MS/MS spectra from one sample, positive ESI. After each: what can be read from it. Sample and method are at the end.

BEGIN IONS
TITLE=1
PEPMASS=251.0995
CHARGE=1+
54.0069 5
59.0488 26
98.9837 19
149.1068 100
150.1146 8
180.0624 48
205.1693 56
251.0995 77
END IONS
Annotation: The ion is C10H16N2NaO4+. Another ion of the same compound would help confirm this. Observed at 3.6 min. CE 35.
Assigned peaks: m/z 59.0488 C3H7O+ | m/z 149.1068 C9H13N2+ | m/z 180.0624 C7H11NNaO3+ loss of C3H5NO | m/z 251.0995 C10H16N2NaO4+ (precursor)

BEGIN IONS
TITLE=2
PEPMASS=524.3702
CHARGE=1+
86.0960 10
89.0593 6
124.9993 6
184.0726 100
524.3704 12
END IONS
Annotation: The ion is C26H55NO7P+. Observed at 3.6 min. CE 35.
Assigned peaks: m/z 86.0960 C5H12N+ | m/z 124.9993 C2H6O4P+ | m/z 184.0726 C5H15NO4P+ | m/z 524.3704 C26H55NO7P+ (precursor)

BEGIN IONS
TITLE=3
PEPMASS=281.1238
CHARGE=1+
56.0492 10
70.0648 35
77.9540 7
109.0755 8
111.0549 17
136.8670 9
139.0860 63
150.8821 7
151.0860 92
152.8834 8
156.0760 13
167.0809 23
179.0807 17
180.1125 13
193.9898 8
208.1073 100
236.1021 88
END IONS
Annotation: C12H17N4O4+; most likely C12H16N4O4 as [M+H]+. No structure assigned. Observed at 3.6 min. CE 35.
Structure candidates for C12H16N4O4 [M+H]+, most likely first: O=C1CN(C2CCC2N2CC(=O)NC(=O)C2)CC(=O)N1 0.13 | none of these 0.87
Assigned peaks: m/z 56.0492 C3H6N+ | m/z 70.0648 C4H8N+ | m/z 109.0755 C6H9N2+ | m/z 111.0549 C5H7N2O+ | m/z 139.0860 C7H11N2O+ | m/z 151.0860 C8H11N2O+ | m/z 156.0760 C6H10N3O2+ | m/z 167.0809 C8H11N2O2+ | m/z 179.0807 C9H11N2O2+ | m/z 180.1125 C9H14N3O+ | m/z 208.1073 C10H14N3O2+ loss of C2H3NO2 | m/z 236.1021 C11H14N3O3+ loss of CH3NO

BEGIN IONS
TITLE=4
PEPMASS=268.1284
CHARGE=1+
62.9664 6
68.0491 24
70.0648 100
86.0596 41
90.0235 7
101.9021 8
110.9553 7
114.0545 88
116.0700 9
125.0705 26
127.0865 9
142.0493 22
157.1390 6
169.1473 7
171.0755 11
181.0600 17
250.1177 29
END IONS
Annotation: C12H18N3O4+; most likely C12H17N3O4 as [M+H]+. No structure assigned. Observed at 3.7 min. CE 35.
Assigned peaks: m/z 68.0491 C4H6N+ | m/z 70.0648 C4H8N+ | m/z 86.0596 C4H8NO+ | m/z 114.0545 C5H8NO2+ | m/z 116.0700 C5H10NO2+ | m/z 125.0705 C6H9N2O+ | m/z 127.0865 C6H11N2O+ | m/z 142.0493 C6H8NO3+ | m/z 171.0755 C7H11N2O3+ loss of C5H7NO | m/z 181.0600 C8H9N2O3+ loss of C4H9NO | m/z 250.1177 C12H16N3O3+ loss of H2O

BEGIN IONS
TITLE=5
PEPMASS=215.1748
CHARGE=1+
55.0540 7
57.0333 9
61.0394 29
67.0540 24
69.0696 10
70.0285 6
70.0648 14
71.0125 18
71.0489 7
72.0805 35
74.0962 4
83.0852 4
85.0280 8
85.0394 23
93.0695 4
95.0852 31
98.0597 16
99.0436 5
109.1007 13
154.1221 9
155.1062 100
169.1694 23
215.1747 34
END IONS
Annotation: C11H23N2O2+; most likely C11H22N2O2 as [M+H]+. No structure assigned. Observed at 3.7 min. CE 35.
Assigned peaks: m/z 55.0540 C4H7+ | m/z 57.0333 C3H5O+ | m/z 67.0540 C5H7+ | m/z 69.0696 C5H9+ | m/z 70.0285 C3H4NO+ | m/z 70.0648 C4H8N+ | m/z 71.0125 C3H3O2+ | m/z 71.0489 C4H7O+ | m/z 72.0805 C4H10N+ | m/z 74.0962 C4H12N+ | m/z 83.0852 C6H11+ | m/z 85.0280 C4H5O2+ | m/z 85.0394 C3H5N2O+ | m/z 93.0695 C7H9+ | m/z 95.0852 C7H11+ | m/z 98.0597 C5H8NO+ | m/z 99.0436 C5H7O2+ | m/z 109.1007 C8H13+ | m/z 154.1221 C9H16NO+ loss of C2H7NO | m/z 155.1062 C9H15O2+ loss of C2H8N2 | m/z 169.1694 C10H21N2+ loss of CH2O2 | m/z 215.1747 C11H23N2O2+ (precursor)

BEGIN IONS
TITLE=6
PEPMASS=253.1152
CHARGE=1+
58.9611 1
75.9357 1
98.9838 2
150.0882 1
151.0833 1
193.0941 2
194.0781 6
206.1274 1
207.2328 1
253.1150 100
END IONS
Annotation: C10H18N2NaO4+; most likely C10H18N2O4 as [M+Na]+. No structure assigned. Observed at 3.7 min. CE 35.
Structure candidates for C10H18N2O4 [M+Na]+, most likely first: N,N'-Diacetyl-lysine, CC(=O)NCCCCC(NC(C)=O)C(=O)O 0.13 | none of these 0.87
Assigned peaks: m/z 150.0882 C7H13NNaO+ | m/z 151.0833 C6H12N2NaO+ | m/z 193.0941 C8H14N2NaO2+ loss of C2H4O2 | m/z 194.0781 C8H13NNaO3+ loss of C2H5NO | m/z 253.1150 C10H18N2NaO4+ (precursor)

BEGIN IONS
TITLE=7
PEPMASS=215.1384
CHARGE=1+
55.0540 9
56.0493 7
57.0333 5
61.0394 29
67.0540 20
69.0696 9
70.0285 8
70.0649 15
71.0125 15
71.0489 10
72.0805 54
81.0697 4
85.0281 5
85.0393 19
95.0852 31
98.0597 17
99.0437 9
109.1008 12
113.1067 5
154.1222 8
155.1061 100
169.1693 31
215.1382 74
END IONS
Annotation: C10H19N2O3+; most likely C10H18N2O3 as [M+H]+. No structure assigned. Observed at 3.7 min. CE 35.
Structure candidates for C10H18N2O3 [M+H]+, most likely first: Dethiobiotin, CC1NC(=O)NC1CCCCCC(=O)O 0.23 | none of these 0.77
Assigned peaks: m/z 55.0540 C4H7+ | m/z 56.0493 C3H6N+ | m/z 57.0333 C3H5O+ | m/z 67.0540 C5H7+ | m/z 69.0696 C5H9+ | m/z 70.0285 C3H4NO+ | m/z 70.0649 C4H8N+ | m/z 71.0125 C3H3O2+ | m/z 71.0489 C4H7O+ | m/z 72.0805 C4H10N+ | m/z 81.0697 C6H9+ | m/z 85.0281 C4H5O2+ | m/z 85.0393 C3H5N2O+ | m/z 95.0852 C7H11+ | m/z 98.0597 C5H8NO+ | m/z 99.0437 C5H7O2+ | m/z 109.1008 C8H13+ | m/z 113.1067 C6H13N2+ | m/z 154.1222 C9H16NO+ loss of CH3NO2 | m/z 155.1061 C9H15O2+ loss of CH4N2O | m/z 215.1382 C10H19N2O3+ (precursor)

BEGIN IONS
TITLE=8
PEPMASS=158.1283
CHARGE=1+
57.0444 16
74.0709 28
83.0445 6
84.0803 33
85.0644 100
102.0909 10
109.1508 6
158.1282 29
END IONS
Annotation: C7H16N3O+; most likely C7H15N3O as [M+H]+. No structure assigned. Observed at 3.7 min. CE 35.
Assigned peaks: m/z 57.0444 C2H5N2+ | m/z 84.0803 C5H10N+ loss of C2H6N2O | m/z 85.0644 C5H9O+ loss of C2H7N3 | m/z 102.0909 C5H12NO+ loss of C2H4N2 | m/z 158.1282 C7H16N3O+ (precursor)

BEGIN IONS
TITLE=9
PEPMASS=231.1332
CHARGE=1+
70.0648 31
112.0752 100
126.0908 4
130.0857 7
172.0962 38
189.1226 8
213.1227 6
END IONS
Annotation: C10H19N2O4+; most likely C10H18N2O4 as [M+H]+. No structure assigned. Observed at 3.7 min. CE 35.
Assigned peaks: m/z 70.0648 C4H8N+ | m/z 112.0752 C6H10NO+ | m/z 126.0908 C7H12NO+ | m/z 130.0857 C6H12NO2+ | m/z 172.0962 C8H14NO3+ loss of C2H5NO | m/z 189.1226 C8H17N2O3+ loss of C2H2O | m/z 213.1227 C10H17N2O3+ loss of H2O

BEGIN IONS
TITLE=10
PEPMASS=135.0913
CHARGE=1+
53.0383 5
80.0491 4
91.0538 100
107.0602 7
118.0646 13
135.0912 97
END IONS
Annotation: C8H11N2+; most likely C8H10N2 as [M+H]+. No structure assigned. Observed at 3.8 min. CE 35.
Structure candidates for C8H10N2 [M+H]+, most likely first: Benzeneethanimidamide, N=C(N)Cc1ccccc1 0.46 | none of these 0.54
Assigned peaks: m/z 53.0383 C4H5+ loss of C4H6N2 | m/z 80.0491 C5H6N+ loss of C3H5N | m/z 91.0538 C7H7+ loss of CH4N2 | m/z 107.0602 C6H7N2+ loss of C2H4 | m/z 118.0646 C8H8N+ loss of NH3 | m/z 135.0912 C8H11N2+ (precursor)

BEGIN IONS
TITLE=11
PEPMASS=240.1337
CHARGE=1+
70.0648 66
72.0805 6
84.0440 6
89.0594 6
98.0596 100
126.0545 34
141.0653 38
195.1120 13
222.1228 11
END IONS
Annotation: C11H18N3O3+; most likely C11H17N3O3 as [M+H]+. No structure assigned. Observed at 3.8 min. CE 35.
Structure candidates for C11H17N3O3 [M+H]+, most likely first: NC(=O)C1CCCN1C(=O)C1CCCN1C=O 0.36 | O=CN1CCCC1C(=O)NC(=O)C1CCCN1 (in silico) 0.03 | none of these 0.61
Assigned peaks: m/z 70.0648 C4H8N+ | m/z 72.0805 C4H10N+ | m/z 84.0440 C4H6NO+ | m/z 98.0596 C5H8NO+ | m/z 126.0545 C6H8NO2+ | m/z 141.0653 C6H9N2O2+ loss of C5H9NO | m/z 195.1120 C10H15N2O2+ loss of CH3NO | m/z 222.1228 C11H16N3O2+ loss of H2O

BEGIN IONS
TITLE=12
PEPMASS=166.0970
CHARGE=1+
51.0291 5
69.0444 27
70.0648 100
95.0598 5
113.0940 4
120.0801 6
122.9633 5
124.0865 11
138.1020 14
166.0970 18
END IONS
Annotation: The ion is C8H12N3O+. Observed at 3.8 min. CE 35.
Assigned peaks: m/z 69.0444 C3H5N2+ loss of C5H7NO | m/z 70.0648 C4H8N+ loss of C4H4N2O | m/z 95.0598 C5H7N2+ loss of C3H5NO | m/z 124.0865 C6H10N3+ loss of C2H2O | m/z 138.1020 C7H12N3+ loss of CO | m/z 166.0970 C8H12N3O+ (precursor)

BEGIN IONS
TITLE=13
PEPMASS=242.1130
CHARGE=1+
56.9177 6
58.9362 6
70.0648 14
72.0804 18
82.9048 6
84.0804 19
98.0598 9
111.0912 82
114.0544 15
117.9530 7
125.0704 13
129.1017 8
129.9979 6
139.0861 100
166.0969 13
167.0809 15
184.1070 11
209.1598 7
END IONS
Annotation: C10H16N3O4+; most likely C10H15N3O4 as [M+H]+. No structure assigned. Observed at 3.8 min. CE 35.
Assigned peaks: m/z 70.0648 C4H8N+ | m/z 72.0804 C4H10N+ | m/z 84.0804 C5H10N+ | m/z 98.0598 C5H8NO+ | m/z 111.0912 C6H11N2+ | m/z 114.0544 C5H8NO2+ | m/z 125.0704 C6H9N2O+ | m/z 129.1017 C6H13N2O+ | m/z 139.0861 C7H11N2O+ | m/z 166.0969 C8H12N3O+ loss of C2H4O3 | m/z 167.0809 C8H11N2O2+ loss of C2H5NO2 | m/z 184.1070 C8H14N3O2+ loss of C2H2O2

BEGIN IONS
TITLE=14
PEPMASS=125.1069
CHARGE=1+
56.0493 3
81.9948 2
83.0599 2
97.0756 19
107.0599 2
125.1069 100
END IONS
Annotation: The ion is C7H13N2+. Observed at 3.9 min. CE 35.
Assigned peaks: m/z 56.0493 C3H6N+ loss of C4H7N | m/z 83.0599 C4H7N2+ loss of C3H6 | m/z 97.0756 C5H9N2+ loss of C2H4 | m/z 125.1069 C7H13N2+ (precursor)

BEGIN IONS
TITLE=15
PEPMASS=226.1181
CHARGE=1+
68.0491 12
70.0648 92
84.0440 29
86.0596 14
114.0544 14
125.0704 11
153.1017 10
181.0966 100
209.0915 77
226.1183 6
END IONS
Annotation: The ion is C10H16N3O3+. Observed at 3.9 min. CE 35.
Assigned peaks: m/z 68.0491 C4H6N+ | m/z 70.0648 C4H8N+ | m/z 84.0440 C4H6NO+ | m/z 86.0596 C4H8NO+ | m/z 114.0544 C5H8NO2+ | m/z 125.0704 C6H9N2O+ | m/z 153.1017 C8H13N2O+ loss of C2H3NO2 | m/z 181.0966 C9H13N2O2+ loss of CH3NO | m/z 209.0915 C10H13N2O3+ loss of NH3 | m/z 226.1183 C10H16N3O3+ (precursor)

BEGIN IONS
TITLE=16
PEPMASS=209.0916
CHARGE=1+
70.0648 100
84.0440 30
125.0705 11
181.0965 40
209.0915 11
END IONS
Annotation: The ion is C10H13N2O3+. Observed at 3.9 min. CE 35.
Structure candidates, most likely first: 1,7-diazatricyclo[7.3.0.03,7]dodecane-2,6,8-trione, O=C1C2CCC(=O)N2C(=O)C2CCCN12 as [M+H]+ 0.21 | Cyclo(Pro-Glu), O=C(O)CCC1NC(=O)C2CCCN2C1=O as [M+H-H2O]+ 0.10 | PyroGlu-Pro, O=C1CCC(C(=O)N2CCCC2C(=O)O)N1 as [M+H-H2O]+ 0.06 | none of these 0.63
Assigned peaks: m/z 70.0648 C4H8N+ | m/z 84.0440 C4H6NO+ | m/z 125.0705 C6H9N2O+ loss of C4H4O2 | m/z 181.0965 C9H13N2O2+ loss of CO | m/z 209.0915 C10H13N2O3+ (precursor)

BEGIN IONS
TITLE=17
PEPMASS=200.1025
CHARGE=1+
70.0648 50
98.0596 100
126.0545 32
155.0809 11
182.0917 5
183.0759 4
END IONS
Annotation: The ion is C8H14N3O3+. Likely class: Carboxylic acids and derivatives. Observed at 3.9 min. CE 35.
Assigned peaks: m/z 70.0648 C4H8N+ | m/z 98.0596 C5H8NO+ | m/z 126.0545 C6H8NO2+ loss of C2H6N2O | m/z 155.0809 C7H11N2O2+ loss of CH3NO | m/z 182.0917 C8H12N3O2+ loss of H2O | m/z 183.0759 C8H11N2O3+ loss of NH3

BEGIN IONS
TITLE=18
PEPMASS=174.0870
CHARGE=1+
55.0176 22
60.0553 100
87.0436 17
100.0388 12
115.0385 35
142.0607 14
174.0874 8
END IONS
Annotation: C6H12N3O3+; most likely C6H11N3O3 as [M+H]+. No structure assigned. Observed at 4.0 min. CE 35.
Assigned peaks: m/z 55.0176 C3H3O+ | m/z 87.0436 C4H7O2+ loss of C2H5N3O | m/z 100.0388 C4H6NO2+ loss of C2H6N2O | m/z 115.0385 C5H7O3+ loss of CH5N3 | m/z 142.0607 C5H8N3O2+ loss of CH4O | m/z 174.0874 C6H12N3O3+ (precursor)

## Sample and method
Source: Homo sapiens
MS platform: Obitrap ID-X Tribrid
This injection: clinical group: deceased body donor; method: HILIC, positive ESI, metabolomics; decomposition stage: Fresh; material: tibial bone; time: 2-10 days (fresh, pre-placement)
Data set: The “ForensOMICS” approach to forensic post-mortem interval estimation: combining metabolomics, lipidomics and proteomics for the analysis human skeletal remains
